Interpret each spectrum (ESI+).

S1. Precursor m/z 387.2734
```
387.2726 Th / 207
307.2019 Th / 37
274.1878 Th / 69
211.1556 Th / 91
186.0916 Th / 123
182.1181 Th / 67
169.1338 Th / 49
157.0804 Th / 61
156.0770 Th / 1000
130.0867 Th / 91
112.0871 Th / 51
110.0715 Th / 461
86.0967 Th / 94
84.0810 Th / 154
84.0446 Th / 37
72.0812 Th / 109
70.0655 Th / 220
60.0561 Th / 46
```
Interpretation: C17H35N6O4+; most likely C17H34N6O4 as [M+H]+. No structure assigned. Elutes at 0.8 min.
Peak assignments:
m/z 70.0655 C4H8N+
m/z 72.0812 C4H10N+
m/z 84.0810 C5H10N+
m/z 86.0967 C5H12N+
m/z 110.0715 C5H8N3+
m/z 112.0871 C5H10N3+
m/z 130.0867 C6H12NO2+
m/z 156.0770 C6H10N3O2+
m/z 169.1338 C9H17N2O+
m/z 182.1181 C10H16NO2+
m/z 186.0916 C12H12NO+
m/z 211.1556 C10H19N4O+
m/z 274.1878 C11H24N5O3+
m/z 387.2726 C17H35N6O4+ precursor

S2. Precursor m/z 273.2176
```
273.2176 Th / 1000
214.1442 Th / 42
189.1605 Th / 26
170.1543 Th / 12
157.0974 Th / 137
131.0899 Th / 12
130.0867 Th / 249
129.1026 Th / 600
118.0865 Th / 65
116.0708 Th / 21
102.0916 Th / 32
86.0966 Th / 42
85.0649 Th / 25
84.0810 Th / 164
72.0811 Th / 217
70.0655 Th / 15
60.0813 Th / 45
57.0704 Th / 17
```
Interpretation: Ion formula C14H29N2O3+; adduct and structure open. Elutes at 0.8 min.
Peak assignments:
m/z 60.0813 C3H10N+
m/z 72.0811 C4H10N+
m/z 84.0810 C5H10N+
m/z 85.0649 C5H9O+
m/z 86.0966 C5H12N+
m/z 102.0916 C5H12NO+
m/z 118.0865 C5H12NO2+
m/z 129.1026 C6H13N2O+
m/z 130.0867 C6H12NO2+
m/z 157.0974 C7H13N2O2+
m/z 189.1605 C9H21N2O2+ loss of C5H8O
m/z 214.1442 C11H20NO3+ loss of C3H9N
m/z 273.2176 C14H29N2O3+ precursor

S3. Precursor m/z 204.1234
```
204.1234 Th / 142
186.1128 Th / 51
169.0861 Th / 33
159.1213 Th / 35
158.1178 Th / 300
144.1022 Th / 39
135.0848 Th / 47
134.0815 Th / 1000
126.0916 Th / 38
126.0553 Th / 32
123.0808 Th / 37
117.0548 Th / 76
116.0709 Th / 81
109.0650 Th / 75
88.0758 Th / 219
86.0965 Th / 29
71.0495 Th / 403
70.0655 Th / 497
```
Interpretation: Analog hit: 2 -(Butylamido)-4-hydroxybutanoic acid | CCCC(=O)NC(CCO)C(=O)O | [M+H]+ | delta +14.0157 | +CH2. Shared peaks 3, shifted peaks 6. Formula C9H17NO4, [M+H]+. The scaffold is a hypothesis. Elutes at 0.8 min.
Peak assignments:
m/z 70.0655 C4H8N+
m/z 71.0495 C4H7O+
m/z 88.0758 C4H10NO+
m/z 116.0709 C5H10NO2+ loss of C4H8O2
m/z 126.0916 C7H12NO+ loss of C2H6O3
m/z 134.0815 C5H12NO3+ loss of C4H6O
m/z 144.1022 C7H14NO2+ loss of C2H4O2
m/z 158.1178 C8H16NO2+ loss of CH2O2
m/z 186.1128 C9H16NO3+ loss of H2O
m/z 204.1234 C9H18NO4+ precursor

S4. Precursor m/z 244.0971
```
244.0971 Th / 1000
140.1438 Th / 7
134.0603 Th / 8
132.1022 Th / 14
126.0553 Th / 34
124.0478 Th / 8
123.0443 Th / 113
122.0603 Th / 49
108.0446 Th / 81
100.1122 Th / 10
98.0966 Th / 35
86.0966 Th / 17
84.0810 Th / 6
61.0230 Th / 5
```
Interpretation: C14H14NO3+; most likely C14H13NO3 as [M+H]+. No structure assigned. Elutes at 0.8 min.
Peak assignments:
m/z 108.0446 C6H6NO+
m/z 122.0603 C7H8NO+
m/z 123.0443 C7H7O2+
m/z 126.0553 C6H8NO2+
m/z 134.0603 C8H8NO+
m/z 244.0971 C14H14NO3+ precursor

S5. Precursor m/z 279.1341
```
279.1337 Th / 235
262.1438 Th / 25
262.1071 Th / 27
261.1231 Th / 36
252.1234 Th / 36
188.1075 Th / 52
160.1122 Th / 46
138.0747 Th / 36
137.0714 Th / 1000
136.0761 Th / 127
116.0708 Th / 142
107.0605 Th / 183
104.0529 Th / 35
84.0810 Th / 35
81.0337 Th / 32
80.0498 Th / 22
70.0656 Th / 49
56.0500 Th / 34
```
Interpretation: C14H19N2O4+; most likely C14H18N2O4 as [M+H]+. No structure assigned. Elutes at 0.9 min.
Peak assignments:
m/z 70.0656 C4H8N+
m/z 107.0605 C6H7N2+
m/z 116.0708 C5H10NO2+
m/z 136.0761 C8H10NO+
m/z 137.0714 C7H9N2O+
m/z 160.1122 C11H14N+
m/z 188.1075 C12H14NO+ loss of C2H5NO3
m/z 279.1337 C14H19N2O4+ precursor

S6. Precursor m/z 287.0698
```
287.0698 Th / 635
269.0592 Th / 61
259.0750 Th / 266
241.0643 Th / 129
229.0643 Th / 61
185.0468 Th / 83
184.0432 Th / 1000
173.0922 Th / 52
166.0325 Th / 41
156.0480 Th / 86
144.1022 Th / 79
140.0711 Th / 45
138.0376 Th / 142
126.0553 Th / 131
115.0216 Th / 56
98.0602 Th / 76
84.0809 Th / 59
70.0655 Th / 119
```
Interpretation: Ion formula C11H15N2O5S+; adduct and structure open. Elutes at 0.8 min.
Peak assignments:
m/z 70.0655 C4H8N+
m/z 84.0809 C5H10N+
m/z 98.0602 C5H8NO+
m/z 115.0216 C5H7OS+
m/z 126.0553 C6H8NO2+
m/z 138.0376 C7H8NS+
m/z 140.0711 C7H10NO2+
m/z 156.0480 C7H10NOS+
m/z 166.0325 C8H8NOS+
m/z 173.0922 C7H13N2O3+
m/z 184.0432 C8H10NO2S+
m/z 229.0643 C9H13N2O3S+ loss of C2H2O2
m/z 241.0643 C10H13N2O3S+ loss of CH2O2
m/z 259.0750 C10H15N2O4S+ loss of CO
m/z 269.0592 C11H13N2O4S+ loss of H2O
m/z 287.0698 C11H15N2O5S+ precursor

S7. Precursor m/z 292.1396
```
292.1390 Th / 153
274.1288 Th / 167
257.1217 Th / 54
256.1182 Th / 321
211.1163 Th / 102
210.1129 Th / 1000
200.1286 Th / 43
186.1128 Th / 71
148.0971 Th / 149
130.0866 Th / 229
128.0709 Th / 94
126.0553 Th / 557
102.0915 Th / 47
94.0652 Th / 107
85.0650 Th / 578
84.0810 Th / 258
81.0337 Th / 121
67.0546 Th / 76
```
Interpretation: C12H22NO7+; most likely C12H21NO7 as [M+H]+. No structure assigned. Elutes at 0.8 min.
Peak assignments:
m/z 67.0546 C5H7+
m/z 81.0337 C5H5O+
m/z 84.0810 C5H10N+
m/z 85.0650 C5H9O+
m/z 94.0652 C6H8N+
m/z 102.0915 C5H12NO+
m/z 126.0553 C6H8NO2+
m/z 128.0709 C6H10NO2+
m/z 130.0866 C6H12NO2+
m/z 148.0971 C6H14NO3+
m/z 186.1128 C9H16NO3+
m/z 200.1286 C10H18NO3+ loss of C2H4O4
m/z 210.1129 C11H16NO3+ loss of CH6O4
m/z 256.1182 C12H18NO5+ loss of 2 H2O
m/z 274.1288 C12H20NO6+ loss of H2O
m/z 292.1390 C12H22NO7+ precursor

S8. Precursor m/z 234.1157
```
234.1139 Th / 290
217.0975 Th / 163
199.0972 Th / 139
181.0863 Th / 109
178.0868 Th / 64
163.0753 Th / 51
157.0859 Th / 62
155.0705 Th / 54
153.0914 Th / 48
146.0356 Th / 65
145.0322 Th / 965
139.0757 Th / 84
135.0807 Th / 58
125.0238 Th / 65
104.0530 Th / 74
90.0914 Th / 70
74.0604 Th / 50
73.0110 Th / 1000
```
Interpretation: Ion formula C10H20NO3S+; adduct and structure open. Class: Carboxylic acids and derivatives. Elutes at 0.9 min.
Peak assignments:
m/z 73.0110 C3H5S+
m/z 74.0604 C3H8NO+
m/z 90.0914 C4H12NO+
m/z 104.0530 C4H10NS+
m/z 125.0238 C6H5O3+
m/z 135.0807 C9H11O+ loss of CH9NO2S
m/z 139.0757 C8H11O2+ loss of C2H9NOS
m/z 145.0322 C6H9O2S+ loss of C4H11NO
m/z 153.0914 C9H13O2+ loss of CH7NOS
m/z 155.0705 C8H11O3+ loss of C2H9NS
m/z 157.0859 C8H13O3+ loss of C2H7NS
m/z 234.1139 C10H20NO3S+ precursor

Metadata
Organism: Homo sapiens
Mass spectrometer: Q Exactive
Study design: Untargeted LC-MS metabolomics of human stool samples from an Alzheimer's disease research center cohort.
Run details: material: stool
Project: U19 Stanford ADRC Samples
MassIVE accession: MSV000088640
